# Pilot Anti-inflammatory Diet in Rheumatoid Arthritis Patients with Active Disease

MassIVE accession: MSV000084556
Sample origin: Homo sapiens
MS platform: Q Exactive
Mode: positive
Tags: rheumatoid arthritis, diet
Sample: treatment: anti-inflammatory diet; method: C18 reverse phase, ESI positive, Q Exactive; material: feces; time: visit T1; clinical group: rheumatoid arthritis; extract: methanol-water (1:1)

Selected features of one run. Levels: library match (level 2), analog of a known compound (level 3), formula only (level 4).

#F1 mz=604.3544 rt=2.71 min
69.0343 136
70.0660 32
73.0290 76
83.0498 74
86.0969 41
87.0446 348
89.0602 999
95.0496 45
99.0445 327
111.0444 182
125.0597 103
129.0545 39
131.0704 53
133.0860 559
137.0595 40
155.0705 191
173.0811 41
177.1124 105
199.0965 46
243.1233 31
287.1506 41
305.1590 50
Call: C26H54NO14+; most likely C26H50O14 as [M+NH4]+. No structure assigned.

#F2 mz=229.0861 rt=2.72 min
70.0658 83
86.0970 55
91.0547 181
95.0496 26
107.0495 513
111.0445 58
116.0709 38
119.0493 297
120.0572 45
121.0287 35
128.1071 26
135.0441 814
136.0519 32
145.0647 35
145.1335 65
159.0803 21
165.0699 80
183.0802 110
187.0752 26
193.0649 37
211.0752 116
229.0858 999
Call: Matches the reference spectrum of Resveratrol. Formula C14H12O3, ion [M+H]+, structure Oc1ccc(C=Cc2cc(O)cc(O)c2)cc1. (Phenylpropanoids and polyketides / Stilbenes)

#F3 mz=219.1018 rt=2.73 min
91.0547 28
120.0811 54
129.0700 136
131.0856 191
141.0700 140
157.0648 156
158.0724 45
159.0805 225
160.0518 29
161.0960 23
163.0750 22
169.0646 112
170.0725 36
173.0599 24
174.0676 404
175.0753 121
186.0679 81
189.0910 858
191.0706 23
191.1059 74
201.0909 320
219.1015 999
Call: Composition C13H15O3+; not identified further.

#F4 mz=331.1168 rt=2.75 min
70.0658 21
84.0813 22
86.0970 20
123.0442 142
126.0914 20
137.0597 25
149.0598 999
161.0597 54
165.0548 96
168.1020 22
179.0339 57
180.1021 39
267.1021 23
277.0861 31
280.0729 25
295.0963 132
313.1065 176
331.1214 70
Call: C18H19O6+; most likely C18H18O6 as [M+H]+. No structure assigned. Likely class: Furanoid lignans.
Chance of each structure for C18H18O6 [M+H]+: 3,4-bis[(3,4-dihydroxyphenyl)methyl]oxolan-2-one, O=C1OCC(Cc2ccc(O)c(O)c2)C1Cc1ccc(O)c(O)c1: 0.13; O=C1OCC(Cc2cc(O)cc(O)c2)C1Cc1cc(O)cc(O)c1 (in silico): 0.06; none of these: 0.81

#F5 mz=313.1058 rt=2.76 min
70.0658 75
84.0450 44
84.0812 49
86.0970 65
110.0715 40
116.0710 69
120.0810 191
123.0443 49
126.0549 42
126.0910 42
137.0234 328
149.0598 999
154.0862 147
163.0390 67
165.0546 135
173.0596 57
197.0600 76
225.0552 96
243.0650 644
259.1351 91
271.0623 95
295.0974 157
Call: The ion is best explained as C10H21N2O7S+.

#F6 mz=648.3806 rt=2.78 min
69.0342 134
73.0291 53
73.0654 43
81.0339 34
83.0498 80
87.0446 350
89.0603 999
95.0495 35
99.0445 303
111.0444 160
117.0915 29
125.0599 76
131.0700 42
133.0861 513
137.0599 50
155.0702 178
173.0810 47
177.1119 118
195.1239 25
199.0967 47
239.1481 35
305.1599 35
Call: C28H58NO15+; most likely C28H54O15 as [M+NH4]+. No structure assigned.
Chance of each structure for C28H54O15 [M+NH4]+: OCCOCCOCCOCCOCCOCCOC1COC2C(OCCOCCOCCOCCOCCO)COC12 (in silico): 0.14; none of these: 0.86

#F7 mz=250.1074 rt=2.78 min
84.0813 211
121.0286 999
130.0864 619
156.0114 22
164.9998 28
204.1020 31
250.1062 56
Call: C13H16NO4+; most likely C13H15NO4 as [M+H]+. No structure assigned.
Chance of each structure for C13H15NO4 [M+H]+: 1-(4-hydroxybenzoyl)piperidine-2-carboxylic acid, O=C(O)C1CCCCN1C(=O)c1ccc(O)cc1: 0.12; 1-(4-hydroxybenzoyl)-2-methylpyrrolidine-2-carboxylic acid, CC1(C(=O)O)CCCN1C(=O)c1ccc(O)cc1: 0.05; none of these: 0.83

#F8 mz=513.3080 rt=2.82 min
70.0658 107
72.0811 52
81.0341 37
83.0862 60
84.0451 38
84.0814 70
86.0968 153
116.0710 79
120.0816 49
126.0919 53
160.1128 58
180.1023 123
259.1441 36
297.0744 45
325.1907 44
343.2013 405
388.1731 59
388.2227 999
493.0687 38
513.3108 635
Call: Composition C28H41N4O5+; not identified further.

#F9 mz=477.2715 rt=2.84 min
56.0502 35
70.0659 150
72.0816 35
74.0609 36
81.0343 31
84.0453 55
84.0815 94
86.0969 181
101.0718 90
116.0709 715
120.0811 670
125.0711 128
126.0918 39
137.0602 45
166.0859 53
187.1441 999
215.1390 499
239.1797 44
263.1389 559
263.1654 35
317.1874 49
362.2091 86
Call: C24H37N4O6+; most likely C24H36N4O6 as [M+H]+. No structure assigned. Likely class: Polypeptides.
Chance of each structure for C24H36N4O6 [M+H]+: CCC(C)C(NC(=O)C(N)C(C)O)C(=O)NC(Cc1ccccc1)C(=O)N1CCCC1C(=O)O (in silico): 0.19; CC(C)CC(NC(=O)C(N)C(C)O)C(=O)NC(Cc1ccccc1)C(=O)N1CCCC1C(=O)O (in silico): 0.03; none of these: 0.78

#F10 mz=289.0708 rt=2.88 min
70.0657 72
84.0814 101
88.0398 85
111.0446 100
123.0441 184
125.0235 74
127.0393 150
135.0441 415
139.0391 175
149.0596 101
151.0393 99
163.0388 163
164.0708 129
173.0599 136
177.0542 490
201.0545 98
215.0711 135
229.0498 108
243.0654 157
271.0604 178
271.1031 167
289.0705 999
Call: Formula C15H12O6 ([M+H]+), rings plus double bonds: 10. No structure assigned.

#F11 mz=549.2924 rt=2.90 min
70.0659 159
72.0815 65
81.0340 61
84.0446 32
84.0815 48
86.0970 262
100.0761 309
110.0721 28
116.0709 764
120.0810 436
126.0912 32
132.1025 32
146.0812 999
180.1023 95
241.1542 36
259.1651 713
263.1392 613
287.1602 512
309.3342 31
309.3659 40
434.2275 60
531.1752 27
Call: C27H41N4O8+; most likely C27H40N4O8 as [M+H]+. No structure assigned. Likely class: Carboxylic acids and derivatives.

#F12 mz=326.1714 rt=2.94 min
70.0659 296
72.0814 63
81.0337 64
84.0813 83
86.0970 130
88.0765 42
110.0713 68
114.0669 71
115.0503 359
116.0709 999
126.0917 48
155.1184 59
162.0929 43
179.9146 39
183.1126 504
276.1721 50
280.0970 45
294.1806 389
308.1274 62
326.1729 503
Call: Composition C15H24N3O5+; not identified further. Likely class: Carboxylic acids and derivatives.
Chance of each structure: Glu-Val-Pro, CC(C)C(NC(=O)C(N)CCC(=O)O)C(=O)N1CCCC1C(=O)O as [M+H-H2O]+: 0.10; CC(C)C(NC(=O)C1CCC(=O)N1)C(=O)N1CCCC1C(=O)O as [M+H]+ (in silico): 0.07; none of these: 0.83

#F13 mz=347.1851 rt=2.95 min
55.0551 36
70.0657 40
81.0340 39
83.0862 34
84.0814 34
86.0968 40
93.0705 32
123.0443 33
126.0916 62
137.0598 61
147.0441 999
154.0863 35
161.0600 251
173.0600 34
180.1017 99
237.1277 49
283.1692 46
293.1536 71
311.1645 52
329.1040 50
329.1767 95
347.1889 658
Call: No annotation.

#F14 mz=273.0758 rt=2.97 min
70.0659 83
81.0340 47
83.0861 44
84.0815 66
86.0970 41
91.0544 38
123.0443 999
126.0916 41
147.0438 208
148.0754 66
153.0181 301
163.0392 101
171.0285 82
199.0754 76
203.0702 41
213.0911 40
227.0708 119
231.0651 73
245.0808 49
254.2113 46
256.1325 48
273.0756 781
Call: C15H13O5+; most likely C15H12O5 as [M+H]+. No structure assigned.
Chance of each structure for C15H12O5 [M+H]+: naringenin, O=C1CC(c2ccc(O)cc2)Oc2cc(O)cc(O)c21: 0.15; 2-(3,4-dihydroxyphenyl)-2H-chromene-5,7-diol, Oc1cc(O)c2c(c1)OC(c1ccc(O)c(O)c1)C=C2: 0.04; none of these: 0.81

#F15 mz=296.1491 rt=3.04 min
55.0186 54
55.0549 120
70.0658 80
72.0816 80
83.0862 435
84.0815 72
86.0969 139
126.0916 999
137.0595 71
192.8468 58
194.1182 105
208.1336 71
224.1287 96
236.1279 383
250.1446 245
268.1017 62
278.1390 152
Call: Composition C15H22NO5+; not identified further.

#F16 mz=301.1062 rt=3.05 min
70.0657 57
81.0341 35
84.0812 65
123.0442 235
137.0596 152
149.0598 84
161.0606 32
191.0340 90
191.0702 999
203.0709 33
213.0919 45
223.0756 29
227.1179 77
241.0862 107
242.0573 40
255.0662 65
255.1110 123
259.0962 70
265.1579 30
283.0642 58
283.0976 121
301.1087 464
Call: Tentative composition C17H17O5+.
Chance of each structure for C17H16O5 [M+H]+: 2',4'-dihydroxy-3,4-dimethoxychalcone, COc1ccc(C=CC(=O)c2ccc(O)cc2O)cc1OC: 0.08; CC(=O)Oc1ccc(C2CCc3ccc(O)cc3O2)c(O)c1: 0.04; none of these: 0.88

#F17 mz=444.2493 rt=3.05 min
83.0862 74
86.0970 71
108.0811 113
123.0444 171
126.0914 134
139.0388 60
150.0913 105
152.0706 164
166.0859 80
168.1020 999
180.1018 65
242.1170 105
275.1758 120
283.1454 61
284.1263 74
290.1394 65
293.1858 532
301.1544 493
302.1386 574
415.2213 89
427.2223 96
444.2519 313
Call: Tentative composition C24H34N3O5+.

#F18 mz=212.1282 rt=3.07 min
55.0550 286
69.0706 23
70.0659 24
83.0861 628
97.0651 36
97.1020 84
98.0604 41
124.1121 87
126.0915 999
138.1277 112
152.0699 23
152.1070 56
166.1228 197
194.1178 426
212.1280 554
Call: Composition C11H18NO3+; not identified further.

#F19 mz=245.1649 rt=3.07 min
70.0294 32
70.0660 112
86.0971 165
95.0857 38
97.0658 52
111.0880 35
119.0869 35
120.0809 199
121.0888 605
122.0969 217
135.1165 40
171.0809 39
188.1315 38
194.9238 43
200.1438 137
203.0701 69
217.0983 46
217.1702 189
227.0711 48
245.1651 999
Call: Tentative composition C15H21N2O+.

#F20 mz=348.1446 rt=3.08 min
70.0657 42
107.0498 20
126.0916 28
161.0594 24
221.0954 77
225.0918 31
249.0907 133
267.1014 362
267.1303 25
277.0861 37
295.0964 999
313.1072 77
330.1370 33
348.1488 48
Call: C18H22NO6+; most likely C18H18O6 as [M+NH4]+. No structure assigned.
Chance of each structure for C18H18O6 [M+NH4]+: O=C(O)CCc1ccc(O)c(-c2cc(CCC(=O)O)ccc2O)c1: 0.09; 2,2-bis(3-hydroxyphenyl)hexanedioic acid, O=C(O)CCCC(C(=O)O)(c1cccc(O)c1)c1cccc(O)c1: 0.04; O=C(O)CCc1cccc(O)c1-c1c(O)cccc1CCC(=O)O (in silico): 0.03; none of these: 0.84
